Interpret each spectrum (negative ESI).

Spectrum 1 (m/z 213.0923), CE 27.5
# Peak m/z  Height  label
81.0346  4  C5H5O-
108.0218  3
122.0375  33  C7H6O2-•
123.0407  1
125.0246  2
137.0249  2
156.0582  1
169.0657  1
169.1028  4  C13H13- (CO2 lost)
171.0816  13  C12H11O- (C2H2O lost)
213.0923  100  C14H13O2- (precursor)
Result: Composition C14H13O2-; not identified further. Estimated probability 1.00.

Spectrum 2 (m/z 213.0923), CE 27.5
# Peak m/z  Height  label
81.0346  4  C5H5O-
108.0217  3
122.0375  33  C7H6O2-•
125.0246  3
137.0246  4
151.1128  1
153.0195  1
156.0582  1
169.0661  1
169.1023  3  C13H13- (CO2 lost)
171.0817  12  C12H11O- (C2H2O lost)
213.0922  100  C14H13O2- (precursor)
Result: Composition C14H13O2-; not identified further. Estimated probability 1.00.

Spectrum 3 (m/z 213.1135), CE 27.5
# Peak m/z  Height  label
83.0504  8  C5H7O-
97.0661  8  C6H9O-
133.1026  6  C10H13- (CH4O4 lost)
139.1132  10
151.1130  100  C10H15O- (CH2O3 lost)
152.1164  4
169.1235  5
176.9839  3
194.9928  4
195.1029  8  C11H15O3- (H2O lost)
213.1133  67  C11H17O4- (precursor)
Result: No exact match. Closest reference: 9-methoxycarbonyldec-9-enoic acid, C=C(CCCCCCCC(=O)O)C(=O)OC ([M-H]- 227.1289), shifted by -14.0157 (-CH2). 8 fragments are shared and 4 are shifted. That gives C11H18O4 ([M-H]-). Probably one CH2 fewer (demethylated form or lower homolog); the site is not known. The formula is firmer than the structure.

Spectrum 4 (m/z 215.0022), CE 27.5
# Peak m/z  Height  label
82.9962  83  C4H3S-
87.9989  38
126.9861  26  C5H3O2S- (C3H4O3 lost)
127.0225  100  C6H7OS- (C2O4 lost)
144.0092  7
171.0122  38  C7H7O3S- (CO2 lost)
188.0358  4
Result: Likely formula C8H8O5S ([M-H]-, ion C8H7O5S-). Estimated probability 0.82.

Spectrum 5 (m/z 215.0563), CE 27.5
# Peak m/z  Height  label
55.0189  13  C3H3O-
59.0139  50  C2H3O2-
71.0139  17  C3H3O2-
71.0502  14  C4H7O-
72.0456  22
81.0345  11  C5H5O-
87.0089  19  C3H3O3-
89.0245  11  C3H5O3-
97.0297  17  C5H5O2-
97.0660  100  C6H9O-
98.0249  18
107.0504  19  C7H7O-
109.0661  51  C7H9O-
115.0404  22  C5H7O3-
123.0454  49  C7H7O2- (C2H4O4 lost)
125.0610  59  C7H9O2- (C2H2O4 lost)
127.0769  11  C7H11O2- (C2O4 lost)
128.0720  12
135.0454  39  C8H7O2- (CH4O4 lost)
141.0560  22  C7H9O3- (C2H2O3 lost)
143.1191  15
144.0304  14
153.0562  17  C8H9O3- (CH2O3 lost)
169.0507  20  C8H9O4- (CH2O2 lost)
172.0984  22
187.0613  17  C8H11O5- (CO lost)
197.0460  25  C9H9O5- (H2O lost)
215.0560  19  C9H11O6- (precursor)
Result: Composition C9H11O6-; not identified further. Estimated probability 1.00.

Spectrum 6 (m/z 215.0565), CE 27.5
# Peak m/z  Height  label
55.0188  12  C3H3O-
59.0137  5  C2H3O2-
69.0346  6  C4H5O-
71.0138  4  C3H3O2-
71.0501  4  C4H7O-
81.0345  7  C5H5O-
88.0404  5
95.0503  5  C6H7O-
97.0296  10  C5H5O2-
97.0660  100  C6H9O-
99.0087  6  C4H3O3-
107.0504  19  C7H7O-
108.0219  4
109.0660  40  C7H9O-
115.0402  15  C5H7O3-
123.0455  53  C7H7O2- (C2H4O4 lost)
125.0610  58  C7H9O2- (C2H2O4 lost)
128.0715  4
135.0453  39  C8H7O2- (CH4O4 lost)
141.0560  23  C7H9O3- (C2H2O3 lost)
143.0714  6  C7H11O3- (C2O3 lost)
144.0098  7
151.0402  8  C8H7O3- (CH2O2 + H2O lost)
153.0560  14  C8H9O3- (CH2O3 lost)
169.0508  21  C8H9O4- (CH2O2 lost)
187.0611  23  C8H11O5- (CO lost)
197.0459  19  C9H9O5- (H2O lost)
215.0561  11  C9H11O6- (precursor)
Result: Composition C9H11O6-; not identified further. Estimated probability 1.00.

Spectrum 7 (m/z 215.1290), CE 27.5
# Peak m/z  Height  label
57.0345  2  C3H5O-
87.0088  9
125.0976  2  C8H13O- (C3H6O3 lost)
144.0094  4
153.1286  58  C10H17O- (CH2O3 lost)
154.1321  2
197.1185  66  C11H17O3- (H2O lost)
198.1218  3
200.0478  2
215.1289  100  C11H19O4- (precursor)
Result: Putatively Undecanedioic acid (C11H20O4, [M-H]-): O=C(O)CCCCCCCCCC(=O)O In shorthand, FA 11:1;O2. Compound class: Lipids and lipid-like molecules / Fatty Acyls. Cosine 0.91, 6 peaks.

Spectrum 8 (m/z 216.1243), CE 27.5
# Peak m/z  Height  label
59.0139  100  C2H3O2-
69.0347  5  C4H5O-
71.0503  19  C4H7O-
73.0295  4  C3H5O2-
81.0347  6  C5H5O-
83.0503  11  C5H7O-
97.0296  15  C5H5O2-
111.0453  7  C6H7O2-
115.0402  4
154.1245  4
172.0984  3
174.9927  7
198.1134  6  C10H16NO3- (H2O lost)
216.1239  15  C10H18NO4- (precursor)
Result: Likely formula C10H19NO4 ([M-H]-, ion C10H18NO4-). Estimated probability 0.74.

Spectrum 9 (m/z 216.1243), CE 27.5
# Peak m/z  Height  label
59.0138  100  C2H3O2-
69.0347  5  C4H5O-
71.0503  16  C4H7O-
73.0295  4  C3H5O2-
81.0346  4  C5H5O-
83.0503  10  C5H7O-
97.0296  13  C5H5O2-
111.0452  7  C6H7O2-
154.1239  3
174.9926  10
198.1136  5  C10H16NO3- (H2O lost)
216.1240  13  C10H18NO4- (precursor)
Result: Likely formula C10H19NO4 ([M-H]-, ion C10H18NO4-). Estimated probability 0.74.

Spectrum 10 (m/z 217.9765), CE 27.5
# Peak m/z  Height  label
108.0218  7
138.0198  100  C6H4NO3- (SO3 lost)
217.9766  6  C6H4NO6S- (precursor)
Result: Likely formula C6H5NO6S ([M-H]-, ion C6H4NO6S-). Estimated probability 0.96.
Candidates for C6H5NO6S [M-H]-, with the chance of each: 4-Nitrophenyl sulfate, O=[N+]([O-])c1ccc(OS(=O)(=O)O)cc1: 0.22; something else: 0.78

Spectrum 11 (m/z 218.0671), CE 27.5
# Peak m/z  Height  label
57.0344  3
70.0299  56  C3H4NO-
71.0139  22  C3H3O2-
82.0299  4
83.0139  4
85.0295  3
88.0405  18  C3H6NO2-
96.0455  3
96.9933  3
98.0250  7  C4H4NO2-
98.0612  5  C5H8NO-
101.0245  4
102.0562  100  C4H8NO2-
103.0403  32  C4H7O3-
114.0562  4  C5H8NO2-
115.0039  33  C4H3O4-
154.0875  5
172.0612  4
174.0773  61  C7H12NO4- (CO2 lost)
186.1139  17
200.0563  8  C8H10NO5- (H2O lost)
218.0671  55  C8H12NO6- (precursor)
Result: Composition C8H12NO6-; not identified further. Likely class: Carboxylic acids and derivatives. Estimated probability 1.00.

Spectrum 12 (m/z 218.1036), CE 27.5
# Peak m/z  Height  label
71.0139  11  C3H3O2-
71.0503  20  C4H7O- from *C(C)(C)CO
88.0405  100  C3H6NO2-
99.0453  6  C5H7O2-
146.0825  44  C6H12NO3- from *NC(=O)C(O)C(C)(C)CO
218.1036  23  C9H16NO5- (precursor)
Result: [M-H]-, C9H17NO5, CC(C)(CO)C(O)C(=O)NCCC(=O)O, pantothenic acid [level 2]. Compound class: Organic oxygen compounds / Organooxygen compounds.

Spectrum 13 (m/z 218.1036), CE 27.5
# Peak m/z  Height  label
71.0139  13  C3H3O2-
71.0503  21  C4H7O- from *C(C)(C)CO
88.0405  100  C3H6NO2-
99.0453  6  C5H7O2-
146.0825  50  C6H12NO3- from *NC(=O)C(O)C(C)(C)CO
218.1036  25  C9H16NO5- (precursor)
Result: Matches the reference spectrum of pantothenic acid. Formula C9H17NO5, ion [M-H]-, structure CC(C)(CO)C(O)C(=O)NCCC(=O)O. No standard was run, so an isomer is possible. Compound class: Organic oxygen compounds > Organooxygen compounds.

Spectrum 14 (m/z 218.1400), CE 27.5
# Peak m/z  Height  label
59.0138  5  C2H3O2-
60.0171  2
65.0396  5  C5H5-
71.0139  2  C3H3O2-
71.0502  3  C4H7O-
81.0344  1  C5H5O-
88.0406  15  C3H6NO2-
126.0926  2  C7H12NO- (C3H8O3 lost)
127.0403  4
146.0822  6  C6H12NO3- (C4H8O lost)
154.0875  7  C8H12NO2- (C2H8O2 lost)
170.0822  1  C8H12NO3- (C2H8O lost)
186.1138  26  C9H16NO3- (CH4O lost)
218.1399  100  C10H20NO4- (precursor)
Result: Likely formula C10H21NO4 ([M-H]-, ion C10H20NO4-). Likely class: Carboxylic acids and derivatives. Estimated probability 0.96.

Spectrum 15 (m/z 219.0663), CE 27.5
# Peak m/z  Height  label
59.0138  2
61.9883  4
79.0554  11  C6H7-
107.0504  52  C7H7O-
129.0711  2  C10H9- (C2H2O4 lost)
131.0869  4  C10H11- (C2O4 lost)
133.0664  2  C9H9O- (C3H2O3 lost)
157.0659  17  C11H9O- (CH2O3 lost)
159.0453  8  C10H7O2- (C2H4O2 lost)
160.0533  4
175.0765  52  C11H11O2- (CO2 lost)
176.0795  2
201.0559  38  C12H9O3- (H2O lost)
219.0663  100  C12H11O4- (precursor)
Result: Composition C12H11O4-; not identified further. Estimated probability 1.00.

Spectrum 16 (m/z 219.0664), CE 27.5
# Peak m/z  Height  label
79.0554  7  C6H7-
107.0504  36  C7H7O-
131.0867  3  C10H11- (C2O4 lost)
133.0662  2
157.0660  20  C11H9O- (CH2O3 lost)
159.0452  6  C10H7O2- (C2H4O2 lost)
160.0532  3
175.0765  32  C11H11O2- (CO2 lost)
201.0559  43  C12H9O3- (H2O lost)
202.0593  2
219.0663  100  C12H11O4- (precursor)
Result: Composition C12H11O4-; not identified further. Estimated probability 1.00.

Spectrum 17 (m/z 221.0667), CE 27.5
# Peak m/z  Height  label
59.0139  100  C2H3O2-
68.9976  3
71.0139  58  C3H3O2-
73.0295  62  C3H5O2-
75.0088  7  C2H3O3-
83.0140  13  C4H3O2-
85.0296  17  C4H5O2-
89.0243  10  C3H5O3-
95.0140  3
101.0246  33  C4H5O3-
113.0247  40  C5H5O3-
131.0350  8  C5H7O4- (C3H6O3 lost)
139.0243  6  C3H7O6- (C5H6O lost)
161.0245  4
177.0561  5
190.9986  8
206.0223  8
Result: Likely formula C8H14O7 ([M-H]-, ion C8H13O7-). Estimated probability 0.97.
Candidates for C8H14O7 [M-H]-, with the chance of each: CC(=O)OC(C(=O)CO)C(O)C(O)CO (in silico): 0.11; [(3S,4R,5R)-3,4,5,6-tetrahydroxy-2-oxohexyl] acetate, CC(=O)OCC(=O)C(O)C(O)C(O)CO: 0.03; something else: 0.86

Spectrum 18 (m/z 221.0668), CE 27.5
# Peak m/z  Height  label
59.0138  100  C2H3O2-
65.0292  4
69.0346  5  C4H5O-
71.0139  43  C3H3O2-
73.0295  34  C3H5O2-
75.0089  9  C2H3O3-
83.0140  9  C4H3O2-
85.0296  18  C4H5O2-
89.0245  7  C3H5O3-
95.0136  5  C5H3O2-
101.0244  26  C4H5O3-
113.0246  40  C5H5O3-
130.0967  4
131.0357  7  C5H7O4- (C3H6O3 lost)
161.0961  5
163.0033  4
177.9893  4
190.9990  5
206.0222  7
206.0957  5
Result: Likely formula C8H14O7 ([M-H]-, ion C8H13O7-). Estimated probability 0.96.
Candidates for C8H14O7 [M-H]-, with the chance of each: CC(=O)OC(C(=O)CO)C(O)C(O)CO (in silico): 0.11; [(3S,4R,5R)-3,4,5,6-tetrahydroxy-2-oxohexyl] acetate, CC(=O)OCC(=O)C(O)C(O)C(O)CO: 0.03; something else: 0.86

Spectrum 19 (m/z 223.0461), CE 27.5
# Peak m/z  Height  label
55.0187  6  C3H3O-
57.0345  21  C3H5O-
59.0138  21  C2H3O2-
68.9981  3
71.0138  23  C3H3O2-
72.9932  11  C2HO3-
73.0295  11  C3H5O2-
75.0088  7  C2H3O3-
83.0139  14  C4H3O2-
85.0296  100  C4H5O2-
87.0089  7  C3H3O3-
91.0399  4
96.9602  31
99.0090  5  C4H3O3-
101.0245  20  C4H5O3-
111.0089  44  C5H3O3-
119.0502  6
125.0246  9  C6H5O3- (CH6O5 lost)
129.0195  35  C5H5O4- (C2H6O4 lost)
135.0477  4
144.0668  9
147.0304  10  C5H7O5- (C2H4O3 lost)
149.0242  3
161.0453  5  C6H9O5- (CH2O3 lost)
181.0697  5
193.0134  4
205.0354  37  C7H9O7- (H2O lost)
223.0455  42  C7H11O8- (precursor)
Result: Likely formula C7H12O8 ([M-H]-, ion C7H11O8-). Likely class: Organooxygen compounds. Estimated probability 0.98.
Candidates for C7H12O8 [M-H]-, with the chance of each: 2,3,5-trihydroxy-4-methoxyhexanedioic acid, COC(C(O)C(=O)O)C(O)C(O)C(=O)O: 0.40; 2,3,5,6-tetrahydroxyheptanedioic acid, O=C(O)C(O)C(O)CC(O)C(O)C(=O)O: 0.05; 2,3,4,5-tetrahydroxy-3-methylhexanedioic acid, CC(O)(C(O)C(=O)O)C(O)C(O)C(=O)O: 0.04; 2,3,4,5-tetrahydroxy-2-methylhexanedioic acid, CC(O)(C(=O)O)C(O)C(O)C(O)C(=O)O: 0.03; something else: 0.48

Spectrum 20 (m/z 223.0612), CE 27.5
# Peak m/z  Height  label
59.0138  7  C2H3O2-
95.0139  3
105.0347  6  C7H5O-
121.0297  13  C7H5O2-
123.0089  6
137.0245  13  C7H5O3- (C4H6O2 lost)
149.0246  10  C8H5O3- (C3H6O2 lost)
151.0038  10
165.0194  40  C8H5O4- (C3H6O lost)
180.0429  23  C9H8O4-•
193.0143  84  C9H5O5- (C2H6 lost)
195.0452  17
195.0661  8  C10H11O4- (CO lost)
208.0378  100  C10H8O5-•
209.0412  4
223.0615  14  C11H11O5- (precursor)
Result: Composition C11H11O5-; not identified further. Estimated probability 1.00.

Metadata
Organism listed for the study: Amorpha fruticosa
Instrument: Q Exactive
Dataset: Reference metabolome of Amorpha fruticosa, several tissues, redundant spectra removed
